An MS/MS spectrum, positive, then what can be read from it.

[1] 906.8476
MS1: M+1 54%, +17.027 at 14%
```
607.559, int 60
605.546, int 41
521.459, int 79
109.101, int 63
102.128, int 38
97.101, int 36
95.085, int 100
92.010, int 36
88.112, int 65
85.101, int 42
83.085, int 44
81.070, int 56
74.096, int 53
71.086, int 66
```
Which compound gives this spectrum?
Ion formula C57H112NO6+; adduct and structure open. Likely class: Glycerolipids. RT 1687 s. Collision energy 30.
Annotated peaks: 71.086 = C5H11+; 81.070 = C6H9+; 83.085 = C6H11+; 85.101 = C6H13+; 95.085 = C7H11+; 97.101 = C7H13+; 109.101 = C8H13+

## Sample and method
Source: Mus musculus
Mass spectrometer: Thermo Q Exactive Orbitrap
Sample metadata: time: 96 h; dose: 100 uM; strain: 3T3-L1; treatment: odd-chain fatty acid mix (FA 15:0, FA 17:0); genotype: wild type; material: differentiated adipocytes (cultured cells)
Data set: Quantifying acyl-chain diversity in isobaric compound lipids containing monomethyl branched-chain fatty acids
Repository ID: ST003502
